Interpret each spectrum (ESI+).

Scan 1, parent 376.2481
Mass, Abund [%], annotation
57.0705, 14, C4H9+
74.0971, 100, C4H12N+
95.0857, 21, C7H11+
107.0857, 26, C8H11+
109.1015, 15, C8H13+
121.1011, 15, 
123.1164, 14, 
133.1010, 13, 
145.1008, 16, 
147.1171, 14, 
149.0960, 19, C10H13O+
159.1166, 13, 
213.1634, 56, C16H21+
214.1678, 15, 
243.2106, 16, C18H27+
253.1947, 19, C19H25+
271.2049, 14, 
272.2013, 32, C18H26NO+
289.2167, 14, C19H29O2+ (loss of C3H5NO2)
299.2002, 17, C20H27O2+ (loss of C2H7NO2)
317.2088, 14, 
376.2504, 57, C22H34NO4+ (precursor)
Identity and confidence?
Ion formula C22H34NO4+; adduct and structure open. Retention time: 307 s.

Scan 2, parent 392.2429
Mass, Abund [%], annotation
57.0705, 9, C4H9+
60.0450, 7, C2H6NO+
74.0970, 100, C4H12N+
75.1003, 4, 
95.0856, 6, C7H11+
107.0857, 5, C8H11+
133.1009, 6, 
147.0804, 4, C10H11O+
155.0856, 7, C12H11+
159.1167, 5, 
171.1169, 4, C13H15+
197.1327, 5, C15H17+
199.1473, 6, 
211.1490, 11, C16H19+
253.1945, 27, C19H25+
254.1968, 8, 
269.1886, 5, 
299.2009, 11, C20H27O2+ (loss of C2H7NO3)
315.1949, 5, 
337.1380, 6, 
What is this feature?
Ion formula C22H34NO5+; adduct and structure open. Retention time: 294 s.

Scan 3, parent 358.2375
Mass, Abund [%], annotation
74.0970, 7, 
95.0860, 10, C7H11+
107.0859, 11, C8H11+
109.1015, 21, C8H13+
121.1015, 12, 
131.0857, 62, 
133.1013, 14, 
145.1012, 19, 
147.1169, 19, 
155.0856, 15, C12H11+
157.1014, 13, C12H13+
159.1169, 17, 
171.1169, 64, C13H15+
172.1201, 9, 
183.1170, 11, C14H15+
197.1326, 17, C15H17+
211.1481, 29, C16H19+
253.1950, 100, C19H25+
254.1984, 24, 
299.2005, 88, C20H27O2+ (loss of C2H5NO)
300.2036, 23, 
358.2371, 39, C22H32NO3+ (precursor)
Which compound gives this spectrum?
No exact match. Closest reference: a known compound, C=CC1(C)C=C2C(O)CC3C(C)(C(=O)O)CCCC3(C)C2CC1 ([M+CH3CN+H]+ 360.2533), shifted by -2.0157 (-H2). That gives C20H28O3 ([M+CH3CN+H]+). Reads as two fewer hydrogens (one more ring or double bond). Treat the relationship as a lead only. Retention time: 306 s.

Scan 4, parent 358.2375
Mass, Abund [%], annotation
60.0450, 54, C2H6NO+
74.0970, 88, C4H12N+
95.0861, 23, C7H11+
107.0858, 28, C8H11+
109.1016, 46, C8H13+
121.1015, 32, 
131.0857, 53, 
133.1012, 100, 
145.1011, 39, 
147.1169, 50, 
159.1174, 29, 
171.1169, 45, C13H15+
173.1321, 68, 
187.1113, 38, C13H15O+
188.1152, 45, 
211.1484, 26, C16H19+
253.1949, 87, C19H25+
255.2106, 49, C19H27+
299.2004, 91, C20H27O2+ (loss of C2H5NO)
300.2011, 23, 
301.2162, 61, C20H29O2+ (loss of C2H3NO)
358.2394, 45, C22H32NO3+ (precursor)
What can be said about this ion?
Likely formula C22H31NO3 ([M+H]+, ion C22H32NO3+). Retention time: 289 s.

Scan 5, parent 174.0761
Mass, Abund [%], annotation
56.0502, 16, C3H6N+
57.0342, 100, C3H5O+
72.0448, 8, C3H6NO+
86.0605, 12, C4H8NO+ (loss of C3H4O3)
87.0442, 8, C4H7O2+ (loss of C3H5NO2)
104.0710, 31, C4H10NO2+ (loss of C3H2O2)
105.0545, 9, C4H9O3+ (loss of C3H3NO)
105.0700, 8, 
118.0651, 7, 
119.0852, 9, 
125.0024, 8, 
128.0707, 29, C6H10NO2+ (loss of CH2O2)
132.0656, 16, C5H10NO3+ (loss of C2H2O)
132.0805, 23, 
145.0884, 7, 
146.0811, 45, C6H12NO3+ (loss of CO)
148.0967, 53, 
149.0115, 8, 
151.9372, 8, 
158.0815, 20, 
159.1036, 7, 
174.0761, 49, C7H12NO4+ (precursor)
What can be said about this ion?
Ion formula C7H12NO4+; adduct and structure open. Retention time: 292 s.

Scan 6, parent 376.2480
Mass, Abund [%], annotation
58.0658, 35, C3H8N+
60.0451, 34, C2H6NO+
74.0970, 100, C4H12N+
95.0860, 25, C7H11+
107.0858, 29, C8H11+
109.1013, 30, C8H13+
121.1008, 22, 
123.1165, 20, 
133.1013, 34, 
145.1011, 18, 
147.1170, 21, 
149.0964, 65, C10H13O+
159.1166, 30, 
163.1116, 17, C11H15O+
173.1321, 18, 
201.1630, 20, 
211.1482, 31, C16H19+
253.1943, 78, 
271.2044, 50, 
299.2012, 35, C20H27O2+ (loss of C2H7NO2)
317.2094, 52, 
376.2496, 39, C22H34NO4+ (precursor)
Which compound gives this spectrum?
Ion formula C22H34NO4+; adduct and structure open. Retention time: 290 s.

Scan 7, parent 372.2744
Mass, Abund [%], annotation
57.0705, 9, C4H9+
69.0704, 7, C5H9+
74.0970, 61, 
81.0703, 8, C6H9+
93.0700, 7, C7H9+
95.0858, 8, C7H11+
107.0856, 11, C8H11+
119.0854, 7, C9H11+
124.1120, 9, 
147.0805, 15, C10H11O+
187.1114, 8, C13H15O+
197.1327, 7, C15H17+
199.1483, 14, C15H19+
251.1786, 7, 
269.1893, 27, 
274.2157, 13, 
276.2316, 9, 
292.2264, 27, 
294.2426, 100, C18H32NO2+ (loss of C2H6O3)
295.2462, 19, 
315.1951, 31, 
332.2208, 8, 
Best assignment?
Ion formula C20H38NO5+; adduct and structure open. Retention time: 299 s.

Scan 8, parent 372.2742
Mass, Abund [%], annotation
57.0705, 11, C4H9+
69.0702, 10, C5H9+
71.0861, 12, C5H11+
74.0970, 81, 
80.9483, 20, 
81.0701, 10, C6H9+
95.0858, 12, C7H11+
107.0856, 13, C8H11+
125.0960, 9, C8H13O+
133.1012, 12, 
147.0805, 16, C10H11O+
161.1325, 8, C12H17+
199.1481, 16, C15H19+
251.1801, 18, 
269.1898, 34, C19H25O+
274.2170, 9, C18H28NO+ (loss of C2H10O4)
276.2319, 11, C18H30NO+ (loss of C2H8O4)
292.2261, 18, 
294.2427, 100, C18H32NO2+ (loss of C2H6O3)
295.2466, 26, 
297.1842, 11, 
315.1959, 32, 
What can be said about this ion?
Ion formula C20H38NO5+; adduct and structure open. Retention time: 305 s.

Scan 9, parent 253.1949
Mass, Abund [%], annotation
67.0547, 18, C5H7+
69.0703, 20, C5H9+
81.0705, 29, C6H9+
93.0701, 16, C7H9+
95.0859, 46, C7H11+
107.0857, 16, C8H11+
109.1013, 15, C8H13+
117.0702, 13, C9H9+
131.0851, 13, 
133.1011, 24, 
147.1164, 14, 
155.0854, 70, C12H11+ (loss of C7H14)
159.1167, 33, 
169.1013, 22, C13H13+ (loss of C6H12)
173.1322, 32, 
183.1173, 19, C14H15+ (loss of C5H10)
185.1324, 19, C14H17+ (loss of C5H8)
197.1329, 47, C15H17+ (loss of C4H8)
210.1391, 14, 
211.1482, 58, C16H19+ (loss of C3H6)
219.1580, 16, 
253.1949, 100, C19H25+ (precursor)
Best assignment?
Ion formula C19H25+; adduct and structure open. Retention time: 287 s.

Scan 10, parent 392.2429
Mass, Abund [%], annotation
57.0706, 13, C4H9+
60.0450, 8, C2H6NO+
74.0970, 100, C4H12N+
75.1002, 4, 
81.0707, 6, C6H9+
95.0857, 7, C7H11+
107.0855, 11, C8H11+
109.1013, 5, C8H13+
121.1013, 9, 
131.0860, 5, 
145.1010, 6, 
147.0799, 4, C10H11O+
147.1172, 5, 
159.1161, 5, 
173.1313, 5, 
197.1322, 5, C15H17+
227.1791, 7, C17H23+
253.1955, 4, C19H25+
269.1894, 8, 
273.1880, 5, 
299.2012, 6, C20H27O2+ (loss of C2H7NO3)
What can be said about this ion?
Ion formula C22H34NO5+; adduct and structure open. Retention time: 284 s.

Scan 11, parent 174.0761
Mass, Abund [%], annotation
56.0502, 18, C3H6N+
57.0342, 100, C3H5O+
86.0604, 11, C4H8NO+ (loss of C3H4O3)
93.0701, 8, 
95.0860, 28, 
104.0709, 31, C4H10NO2+ (loss of C3H2O2)
105.0545, 9, C4H9O3+ (loss of C3H3NO)
105.0698, 10, 
107.0856, 8, 
119.0857, 26, 
128.0707, 26, C6H10NO2+ (loss of CH2O2)
131.0854, 12, 
132.0658, 17, C5H10NO3+ (loss of C2H2O)
132.0804, 21, 
133.1013, 11, 
146.0813, 42, C6H12NO3+ (loss of CO)
148.0969, 52, 
149.0119, 9, 
151.9374, 9, 
158.0809, 16, 
159.1167, 31, 
174.0763, 50, C7H12NO4+ (precursor)
Which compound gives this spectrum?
Ion formula C7H12NO4+; adduct and structure open. Retention time: 303 s.

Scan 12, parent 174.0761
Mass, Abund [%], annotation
56.0501, 14, C3H6N+
57.0342, 100, C3H5O+
72.0447, 9, C3H6NO+
86.0606, 14, C4H8NO+ (loss of C3H4O3)
87.0443, 8, C4H7O2+ (loss of C3H5NO2)
98.0601, 7, C5H8NO+ (loss of C2H4O3)
104.0710, 30, C4H10NO2+ (loss of C3H2O2)
105.0546, 8, C4H9O3+ (loss of C3H3NO)
105.0698, 8, 
119.0857, 19, 
125.0023, 7, 
128.0707, 23, C6H10NO2+ (loss of CH2O2)
131.0852, 7, 
132.0658, 15, C5H10NO3+ (loss of C2H2O)
132.0807, 23, 
133.1013, 18, 
146.0812, 46, C6H12NO3+ (loss of CO)
148.0968, 55, 
149.0116, 7, 
151.9376, 11, 
158.0818, 18, 
174.0761, 57, C7H12NO4+ (precursor)
Best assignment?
Ion formula C7H12NO4+; adduct and structure open. Retention time: 309 s.

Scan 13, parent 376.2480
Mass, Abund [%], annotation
60.0451, 21, 
107.0858, 23, C8H11+
109.1015, 13, C8H13+
133.1012, 39, 
147.0805, 11, C10H11O+
149.0961, 48, C10H13O+
155.0855, 17, C12H11+
159.1169, 19, 
171.1167, 10, C13H15+
188.1071, 10, C12H14NO+
189.1273, 24, C13H17O+
197.1325, 17, C15H17+
201.1636, 12, C15H21+
211.1480, 41, C16H19+
212.1511, 10, 
253.1949, 99, C19H25+
254.1982, 21, 
271.2055, 25, C19H27O+
299.2002, 24, C20H27O2+ (loss of C2H7NO2)
316.2271, 12, C20H30NO2+ (loss of C2H4O2)
317.2094, 25, 
376.2481, 100, C22H34NO4+ (precursor)
Best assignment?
Ion formula C22H34NO4+; adduct and structure open. Retention time: 284 s.

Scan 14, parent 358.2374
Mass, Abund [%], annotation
60.0450, 6, 
74.0970, 8, 
95.0860, 5, C7H11+
131.0857, 4, 
133.1013, 9, 
155.0855, 21, C12H11+
159.1168, 18, 
169.1011, 4, C13H13+
171.1168, 5, C13H15+
173.1326, 8, 
183.1168, 4, C14H15+
197.1325, 14, C15H17+
211.1481, 40, C16H19+
212.1514, 8, 
253.1949, 100, C19H25+
254.1983, 22, 
281.1898, 5, C20H25O+ (loss of C2H7NO2)
299.2003, 26, C20H27O2+ (loss of C2H5NO)
300.2035, 6, 
Best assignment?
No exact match. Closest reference: a known compound, C=CC1(C)C=C2C(O)CC3C(C)(C(=O)O)CCCC3(C)C2CC1 ([M+CH3CN+H]+ 360.2533), shifted by -2.0157 (-H2). Likely C20H28O3, observed as [M+CH3CN+H]+. The formula is firmer than the structure. Retention time: 284 s.

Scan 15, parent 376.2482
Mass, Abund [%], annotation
60.0449, 18, C2H6NO+
74.0970, 100, C4H12N+
81.0702, 16, C6H9+
93.0701, 16, C7H9+
95.0857, 14, C7H11+
105.0700, 13, C8H9+
107.0855, 20, C8H11+
109.1015, 17, C8H13+
119.0855, 15, C9H11+
121.1009, 21, 
133.1013, 26, 
147.1168, 16, 
149.0962, 40, C10H13O+
159.1162, 17, 
199.1474, 17, 
201.1640, 21, C15H21+
211.1479, 15, C16H19+
253.1958, 39, C19H25+
271.2058, 24, C19H27O+
299.1999, 25, 
317.2105, 27, 
376.2507, 73, C22H34NO4+ (precursor)
Identity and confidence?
Ion formula C22H34NO4+; adduct and structure open. Retention time: 301 s.

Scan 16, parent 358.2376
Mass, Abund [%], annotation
60.0451, 36, 
74.0971, 56, 
95.0859, 23, C7H11+
107.0861, 26, C8H11+
109.1015, 36, C8H13+
121.1013, 21, 
131.0857, 61, 
133.1013, 31, 
145.1011, 27, 
147.1167, 34, 
157.1012, 17, C12H13+
159.1170, 21, 
171.1169, 53, C13H15+
197.1320, 22, C15H17+
211.1478, 18, C16H19+
253.1949, 85, C19H25+
254.1986, 16, 
255.2096, 28, 
299.2004, 100, C20H27O2+ (loss of C2H5NO)
300.2029, 22, 
301.2154, 23, 
358.2376, 61, C22H32NO3+ (precursor)
Annotation?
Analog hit: a known compound | C=CC1(C)C=C2C(O)CC3C(C)(C(=O)O)CCCC3(C)C2CC1 | [M+CH3CN+H]+ | delta -2.0157 | -H2. So [M+CH3CN+H]+ of C20H28O3. The formula is firmer than the structure. Retention time: 301 s.

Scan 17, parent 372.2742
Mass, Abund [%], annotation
57.0706, 10, C4H9+
74.0970, 88, 
81.0703, 13, C6H9+
95.0859, 13, C7H11+
100.1123, 10, 
107.0857, 13, C8H11+
109.1013, 18, C8H13+
125.0963, 11, C8H13O+
131.0854, 9, 
147.0802, 10, C10H11O+
187.1118, 10, C13H15O+
193.1218, 11, C12H17O2+
199.1476, 21, C15H19+
241.1950, 10, C18H25+
245.1535, 12, 
251.1796, 22, 
269.1898, 29, C19H25O+
274.2160, 10, C18H28NO+ (loss of C2H10O4)
292.2271, 25, C18H30NO2+ (loss of C2H8O3)
294.2424, 100, C18H32NO2+ (loss of C2H6O3)
295.2455, 19, 
315.1939, 27, 
What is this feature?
Ion formula C20H38NO5+; adduct and structure open. Retention time: 285 s.

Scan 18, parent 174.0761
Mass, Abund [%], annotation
56.0501, 15, C3H6N+
57.0342, 100, C3H5O+
72.0448, 10, C3H6NO+
86.0606, 12, C4H8NO+ (loss of C3H4O3)
87.0445, 9, C4H7O2+ (loss of C3H5NO2)
104.0709, 30, C4H10NO2+ (loss of C3H2O2)
105.0700, 12, 
118.0649, 8, 
119.0857, 15, 
125.0023, 8, 
128.0706, 28, C6H10NO2+ (loss of CH2O2)
131.0857, 11, 
132.0659, 17, C5H10NO3+ (loss of C2H2O)
132.0805, 28, 
133.1011, 11, 
146.0812, 46, C6H12NO3+ (loss of CO)
148.0968, 47, 
149.0116, 10, 
151.9376, 12, 
158.0814, 21, 
159.1037, 9, 
174.0762, 52, C7H12NO4+ (precursor)
Identity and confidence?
Ion formula C7H12NO4+; adduct and structure open. Retention time: 286 s.

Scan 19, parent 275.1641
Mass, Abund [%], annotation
81.0705, 22, C6H9+
87.0446, 35, C4H7O2+
93.0705, 31, C7H9+
95.0858, 24, C7H11+
97.0653, 37, C6H9O+
105.0701, 20, C8H9+
107.0859, 29, C8H11+
109.0650, 44, C7H9O+
109.1012, 23, C8H13+
119.0858, 26, C9H11+
121.1013, 52, 
123.0807, 55, C8H11O+
131.0854, 18, 
147.1171, 21, 
159.1170, 19, 
171.1175, 28, C13H15+
173.1322, 20, 
213.1641, 25, C16H21+ (loss of CH2O3)
217.1220, 21, C14H17O2+ (loss of C3H6O)
229.1589, 33, C16H21O+ (loss of CH2O2)
231.1739, 52, C16H23O+ (loss of CO2)
275.1643, 100, C17H23O3+ (precursor)
Identity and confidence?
Ion formula C17H23O3+; adduct and structure open. Retention time: 288 s.
Structure candidates for C17H22O3 [M+H]+, most likely first: Podocarpic acid, CC1(C(=O)O)CCCC2(C)c3cc(O)ccc3CCC12: 0.14 | C=C1CCCC2(C)Cc3occ(C)c3C(OC(C)=O)C12: 0.06 | none of these: 0.80

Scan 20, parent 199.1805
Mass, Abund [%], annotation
57.0342, 6, C3H5O+
69.0704, 5, C5H9+
72.0449, 7, C3H6NO+
74.0970, 100, C4H12N+
75.1003, 4, 
83.0862, 10, C6H11+
100.0760, 31, C5H10NO+ (loss of C6H13N)
106.9923, 4, 
125.0024, 7, 
128.9510, 15, 
131.0858, 8, 
135.9456, 6, 
143.0854, 12, 
145.1011, 8, 
146.9611, 8, 
157.1010, 6, 
159.1167, 5, 
194.9434, 5, 
199.1801, 21, C11H23N2O+ (precursor)
What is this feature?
Likely formula C11H22N2O ([M+H]+, ion C11H23N2O+). Class: Organic carbonic acids and derivatives. Retention time: 292 s.
Structure candidates for C11H22N2O [M+H]+, most likely first: 3-cyclohexyl-1,1-diethylurea, CCN(CC)C(=O)NC1CCCCC1: 0.45 | none of these: 0.55

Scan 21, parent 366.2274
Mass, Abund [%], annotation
57.0705, 12, C4H9+
74.0970, 100, 
81.0702, 10, C6H9+
93.0703, 12, C7H9+
95.0859, 13, C7H11+
107.0860, 29, C8H11+
109.1013, 14, C8H13+
121.1013, 21, 
137.0963, 10, C9H13O+
145.1014, 9, 
147.0804, 12, C10H11O+
147.1168, 9, 
159.1173, 15, 
167.1069, 32, C10H15O2+
199.1479, 10, C15H19+
243.1737, 18, 
285.1848, 15, C19H25O2+ (loss of CH7NO3)
289.1799, 64, C18H25O3+ (loss of C2H7NO2)
290.1825, 19, 
303.1951, 45, C19H27O3+ (loss of CH5NO2)
321.2055, 14, 
331.1893, 11, 
What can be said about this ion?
Ion formula C20H32NO5+; adduct and structure open. Retention time: 299 s.

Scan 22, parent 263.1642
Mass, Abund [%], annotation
81.0702, 20, C6H9+
93.0700, 13, C7H9+
95.0859, 24, C7H11+
97.0650, 14, C6H9O+
105.0700, 12, C8H9+
107.0857, 19, C8H11+
109.0650, 12, C7H9O+
109.1013, 18, C8H13+
111.0805, 19, C7H11O+
119.0857, 26, C9H11+
121.1013, 13, 
133.1014, 14, 
143.0855, 15, C11H11+
145.1010, 11, 
199.1478, 56, C15H19+ (loss of CH2O2 + H2O)
201.1274, 11, C14H17O+ (loss of C2H6O2)
217.1586, 100, C15H21O+ (loss of CH2O2)
218.1618, 16, 
218.2226, 25, 
219.1377, 13, C14H19O2+ (loss of C2H4O)
245.1516, 12, 
263.1629, 29, C16H23O3+ (precursor)
What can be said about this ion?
Likely formula C16H22O3 ([M+H]+, ion C16H23O3+). Retention time: 291 s.

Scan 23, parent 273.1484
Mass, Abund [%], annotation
69.0704, 6, C5H9+
81.0706, 6, C6H9+
95.0861, 11, C7H11+
107.0492, 9, C7H7O+
107.0858, 10, C8H11+
109.1011, 6, C8H13+
119.0857, 5, C9H11+
133.0648, 36, C9H9O+
133.1011, 7, 
145.0649, 7, C10H9O+
147.0805, 20, C10H11O+
157.0657, 5, C11H9O+
159.0802, 10, C11H11O+
171.0803, 40, C12H11O+
173.0966, 6, C12H13O+
185.0963, 9, C13H13O+ (loss of C4H8O2)
187.1118, 5, C13H15O+ (loss of C4H6O2)
199.1118, 8, C14H15O+ (loss of C3H6O2)
227.1429, 100, C16H19O+ (loss of CH2O2)
228.1465, 19, 
229.1568, 5, 
273.1465, 19, C17H21O3+ (precursor)
Best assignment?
Ion formula C17H21O3+; adduct and structure open. Retention time: 309 s.

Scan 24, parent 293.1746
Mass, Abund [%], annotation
74.0972, 38, 
81.0705, 33, C6H9+
83.0495, 26, C5H7O+
93.0701, 24, C7H9+
95.0858, 34, C7H11+
97.0652, 38, C6H9O+
99.0441, 31, C5H7O2+
107.0858, 31, C8H11+
109.1016, 33, C8H13+
119.0857, 36, C9H11+
121.1013, 29, 
123.0803, 21, C8H11O+
123.1171, 51, 
125.0597, 45, C7H9O2+
135.1167, 29, 
145.1010, 21, 
147.1168, 28, 
171.1166, 30, C13H15+
211.1477, 25, C16H19+ (loss of CH6O4)
229.1584, 88, C16H21O+ (loss of CH2O2 + H2O)
247.1689, 30, C16H23O2+ (loss of CH2O2)
275.1639, 100, C17H23O3+ (loss of H2O)
What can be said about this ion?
Likely formula C17H24O4 ([M+H]+, ion C17H25O4+). Retention time: 287 s.

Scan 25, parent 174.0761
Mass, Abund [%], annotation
56.0502, 16, C3H6N+
57.0342, 100, C3H5O+
72.0447, 8, C3H6NO+
86.0605, 15, C4H8NO+ (loss of C3H4O3)
93.0700, 9, 
95.0860, 21, 
98.0602, 9, C5H8NO+ (loss of C2H4O3)
104.0708, 33, C4H10NO2+ (loss of C3H2O2)
105.0545, 9, C4H9O3+ (loss of C3H3NO)
105.0701, 10, 
119.0858, 20, 
121.1012, 8, 
128.0705, 27, C6H10NO2+ (loss of CH2O2)
132.0657, 15, C5H10NO3+ (loss of C2H2O)
132.0805, 22, 
133.1013, 12, 
146.0811, 47, C6H12NO3+ (loss of CO)
148.0967, 50, 
151.9370, 10, 
158.0806, 21, 
159.1165, 21, 
174.0761, 60, C7H12NO4+ (precursor)
Identity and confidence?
Ion formula C7H12NO4+; adduct and structure open. Retention time: 298 s.

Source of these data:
Source given for the study: environmental samples
Mass spectrometer: Q Exactive HF
Preparation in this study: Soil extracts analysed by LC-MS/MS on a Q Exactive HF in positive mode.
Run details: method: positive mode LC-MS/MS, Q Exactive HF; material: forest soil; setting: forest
Project: Tuebingen Forest Soil Meta-Metabolome
Keywords: Soil, Meta-Metabolome
Accession: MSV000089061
